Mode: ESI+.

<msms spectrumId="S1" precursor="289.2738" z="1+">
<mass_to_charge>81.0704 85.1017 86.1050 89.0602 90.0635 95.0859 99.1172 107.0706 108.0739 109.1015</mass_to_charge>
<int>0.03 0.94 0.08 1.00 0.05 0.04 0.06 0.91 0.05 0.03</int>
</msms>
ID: C17H37O3+; most likely C17H36O3 as [M+H]+. No structure assigned. (p = 1.00). It comes off at 5.6 min.
Candidates for C17H36O3 [M+H]+, with the chance of each: 10% 2-(2-tridecoxyethoxy)ethanol, CCCCCCCCCCCCCOCCOCCO | 90% not listed
Peak formulas, by exact mass: 85.1017 = C6H13+ | 95.0859 = C7H11+ loss of C10H26O3 | 99.1172 = C7H15+ loss of C10H22O3 | 107.0706 = C4H11O3+ loss of C13H26

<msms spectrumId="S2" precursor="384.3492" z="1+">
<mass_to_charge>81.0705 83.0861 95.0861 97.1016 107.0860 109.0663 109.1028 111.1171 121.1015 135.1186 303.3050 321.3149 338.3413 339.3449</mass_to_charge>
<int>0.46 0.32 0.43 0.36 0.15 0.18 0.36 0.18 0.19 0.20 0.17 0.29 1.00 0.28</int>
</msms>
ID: C23H46NO3+; most likely C23H45NO3 as [M+H]+. No structure assigned. (p = 0.95). It comes off at 5.9 min.
Peak formulas, by exact mass: 81.0705 = C6H9+ | 83.0861 = C6H11+ | 95.0861 = C7H11+ | 97.1016 = C7H13+ | 107.0860 = C8H11+ | 111.1171 = C8H15+ | 303.3050 = C22H39+ loss of CH7NO3 | 321.3149 = C22H41O+ loss of CH5NO2 | 338.3413 = C22H44NO+ loss of CH2O2

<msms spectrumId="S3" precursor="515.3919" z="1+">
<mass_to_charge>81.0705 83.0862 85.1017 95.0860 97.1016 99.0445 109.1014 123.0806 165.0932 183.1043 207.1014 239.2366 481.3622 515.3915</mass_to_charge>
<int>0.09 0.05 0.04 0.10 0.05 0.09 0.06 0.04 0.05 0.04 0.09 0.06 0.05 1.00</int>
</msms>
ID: C27H56NaO7+; most likely C27H56O7 as [M+Na]+. No structure assigned. Another ion of the same compound would help confirm this. (p = 0.91). It comes off at 5.9 min.
Peak formulas, by exact mass: 81.0705 = C6H9+ | 83.0862 = C6H11+ | 85.1017 = C6H13+ | 95.0860 = C7H11+ | 97.1016 = C7H13+ | 99.0445 = C5H7O2+ | 109.1014 = C8H13+ | 239.2366 = C16H31O+ | 515.3915 = C27H56NaO7+ (precursor)

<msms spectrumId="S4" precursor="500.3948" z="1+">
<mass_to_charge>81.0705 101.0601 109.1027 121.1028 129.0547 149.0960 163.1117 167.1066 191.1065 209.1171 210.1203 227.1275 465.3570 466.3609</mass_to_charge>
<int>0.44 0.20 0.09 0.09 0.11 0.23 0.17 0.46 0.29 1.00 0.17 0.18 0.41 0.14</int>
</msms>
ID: The ion is C28H54NO6+. (p = 1.00). It comes off at 5.9 min.
Peak formulas, by exact mass: 81.0705 = C6H9+ | 101.0601 = C5H9O2+ | 129.0547 = C6H9O3+ | 163.1117 = C11H15O+ | 167.1066 = C10H15O2+ | 191.1065 = C12H15O2+ | 209.1171 = C12H17O3+ | 227.1275 = C12H19O4+ | 465.3570 = C28H49O5+ loss of H2O + NH3

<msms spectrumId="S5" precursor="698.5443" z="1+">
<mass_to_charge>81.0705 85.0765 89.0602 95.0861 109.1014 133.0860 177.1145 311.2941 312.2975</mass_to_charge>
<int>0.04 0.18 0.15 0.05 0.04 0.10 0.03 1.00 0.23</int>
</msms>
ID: C36H76NO11+; most likely C36H72O11 as [M+NH4]+. No structure assigned. (p = 0.90). It comes off at 6.1 min.
Candidates for C36H72O11 [M+NH4]+, with the chance of each: 48% CCCCCCCCCCCCCCCCCC(=O)OCCOCCOCCOCCOCCOCCOCCOCCOCCO | 52% not listed
Peak formulas, by exact mass: 81.0705 = C6H9+ | 89.0602 = C4H9O2+ | 95.0861 = C7H11+ | 109.1014 = C8H13+ | 133.0860 = C6H13O3+ | 311.2941 = C20H39O2+

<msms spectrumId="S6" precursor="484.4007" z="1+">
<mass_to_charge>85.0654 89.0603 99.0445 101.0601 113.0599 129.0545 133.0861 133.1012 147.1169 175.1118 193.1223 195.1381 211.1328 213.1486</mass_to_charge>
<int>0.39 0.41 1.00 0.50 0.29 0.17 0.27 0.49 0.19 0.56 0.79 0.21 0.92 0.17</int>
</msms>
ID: C28H54NO5+; most likely C28H50O5 as [M+NH4]+. No structure assigned. (p = 0.93). It comes off at 6.1 min.
Peak formulas, by exact mass: 85.0654 = C5H9O+ | 99.0445 = C5H7O2+ | 101.0601 = C5H9O2+ | 113.0599 = C6H9O2+ | 129.0545 = C6H9O3+ | 133.1012 = C10H13+ | 147.1169 = C11H15+ | 175.1118 = C12H15O+ | 193.1223 = C12H17O2+ | 195.1381 = C12H19O2+ | 211.1328 = C12H19O3+ | 213.1486 = C12H21O3+

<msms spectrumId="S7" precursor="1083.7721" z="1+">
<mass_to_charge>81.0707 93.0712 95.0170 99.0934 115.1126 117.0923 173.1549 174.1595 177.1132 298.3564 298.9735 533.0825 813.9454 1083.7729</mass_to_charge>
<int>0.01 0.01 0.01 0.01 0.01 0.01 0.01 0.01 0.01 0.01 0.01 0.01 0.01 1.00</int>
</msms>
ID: Unknown. It comes off at 6.3 min.

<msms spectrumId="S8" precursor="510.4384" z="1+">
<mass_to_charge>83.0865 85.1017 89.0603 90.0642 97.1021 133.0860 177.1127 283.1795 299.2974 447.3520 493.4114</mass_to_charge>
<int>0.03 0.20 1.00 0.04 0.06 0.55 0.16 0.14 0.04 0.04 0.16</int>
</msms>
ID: C27H60NO7+; most likely C27H56O7 as [M+NH4]+. No structure assigned. (p = 0.98). It comes off at 6.3 min.
Candidates for C27H56O7 [M+NH4]+, with the chance of each: 50% CCCCCCCCCCCCCCCOCCOCCOCCOCCOCCOCCO | 50% not listed
Peak formulas, by exact mass: 85.1017 = C6H13+ | 97.1021 = C7H13+ | 493.4114 = C27H57O7+ loss of NH3

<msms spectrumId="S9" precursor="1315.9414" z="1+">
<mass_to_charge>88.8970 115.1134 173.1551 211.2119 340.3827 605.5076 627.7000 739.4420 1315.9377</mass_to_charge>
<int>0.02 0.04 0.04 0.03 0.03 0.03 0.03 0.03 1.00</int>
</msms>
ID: No confident match or formula. It comes off at 7.0 min.

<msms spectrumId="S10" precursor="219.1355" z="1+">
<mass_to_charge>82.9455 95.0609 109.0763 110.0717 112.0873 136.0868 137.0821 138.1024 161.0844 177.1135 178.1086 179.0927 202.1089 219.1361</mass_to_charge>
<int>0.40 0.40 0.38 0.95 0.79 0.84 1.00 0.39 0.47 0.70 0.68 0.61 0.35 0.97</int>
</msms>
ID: The ion is C10H15N6+. (p = 0.97). It comes off at 7.5 min.
Peak formulas, by exact mass: 95.0609 = C5H7N2+ loss of C5H8N4 | 109.0763 = C6H9N2+ loss of C4H6N4 | 110.0717 = C5H8N3+ loss of C5H7N3 | 112.0873 = C5H10N3+ loss of C5H5N3 | 136.0868 = C7H10N3+ loss of C3H5N3 | 137.0821 = C6H9N4+ loss of C4H6N2 | 138.1024 = C7H12N3+ loss of C3H3N3 | 178.1086 = C8H12N5+ loss of C2H3N | 202.1089 = C10H12N5+ loss of NH3 | 219.1361 = C10H15N6+ (precursor)

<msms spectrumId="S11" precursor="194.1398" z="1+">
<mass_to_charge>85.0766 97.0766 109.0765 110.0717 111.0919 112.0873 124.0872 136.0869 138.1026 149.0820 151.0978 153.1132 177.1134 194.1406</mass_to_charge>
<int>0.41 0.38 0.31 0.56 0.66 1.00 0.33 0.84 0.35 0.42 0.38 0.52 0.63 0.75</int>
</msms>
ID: The ion is C9H16N5+. (p = 0.99). It comes off at 7.5 min.
Peak formulas, by exact mass: 85.0766 = C4H9N2+ loss of C5H7N3 | 97.0766 = C5H9N2+ loss of C4H7N3 | 109.0765 = C6H9N2+ loss of C3H7N3 | 110.0717 = C5H8N3+ loss of C4H8N2 | 111.0919 = C6H11N2+ loss of C3H5N3 | 112.0873 = C5H10N3+ loss of C4H6N2 | 124.0872 = C6H10N3+ loss of C3H6N2 | 136.0869 = C7H10N3+ loss of C2H6N2 | 138.1026 = C7H12N3+ loss of C2H4N2 | 149.0820 = C7H9N4+ loss of C2H7N | 151.0978 = C7H11N4+ loss of C2H5N | 153.1132 = C7H13N4+ loss of C2H3N | 194.1406 = C9H16N5+ (precursor)

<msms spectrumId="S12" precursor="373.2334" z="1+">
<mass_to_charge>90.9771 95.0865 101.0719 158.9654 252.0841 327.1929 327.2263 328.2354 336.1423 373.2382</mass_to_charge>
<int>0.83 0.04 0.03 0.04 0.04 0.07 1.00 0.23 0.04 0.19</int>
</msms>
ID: Unassigned. It comes off at 7.6 min.

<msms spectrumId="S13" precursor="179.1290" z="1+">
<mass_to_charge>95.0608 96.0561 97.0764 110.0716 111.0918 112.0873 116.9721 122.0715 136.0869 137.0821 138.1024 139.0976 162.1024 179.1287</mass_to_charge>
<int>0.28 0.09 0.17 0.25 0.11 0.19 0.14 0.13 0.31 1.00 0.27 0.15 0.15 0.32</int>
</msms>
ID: The ion is C9H15N4+. (p = 1.00). It comes off at 7.6 min.
Peak formulas, by exact mass: 95.0608 = C5H7N2+ loss of C4H8N2 | 96.0561 = C4H6N3+ loss of C5H9N | 97.0764 = C5H9N2+ loss of C4H6N2 | 110.0716 = C5H8N3+ loss of C4H7N | 111.0918 = C6H11N2+ loss of C3H4N2 | 112.0873 = C5H10N3+ loss of C4H5N | 122.0715 = C6H8N3+ loss of C3H7N | 136.0869 = C7H10N3+ loss of C2H5N | 137.0821 = C6H9N4+ loss of C3H6 | 138.1024 = C7H12N3+ loss of C2H3N | 139.0976 = C6H11N4+ loss of C3H4 | 162.1024 = C9H12N3+ loss of NH3 | 179.1287 = C9H15N4+ (precursor)

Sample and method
Source given for the study: environmental samples
Instrument: Q-Exactive
Preparation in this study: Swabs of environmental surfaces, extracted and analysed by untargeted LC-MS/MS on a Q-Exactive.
Setting: human habitat
Material: environmental swab
Data set: MS Human Habitat Group 2
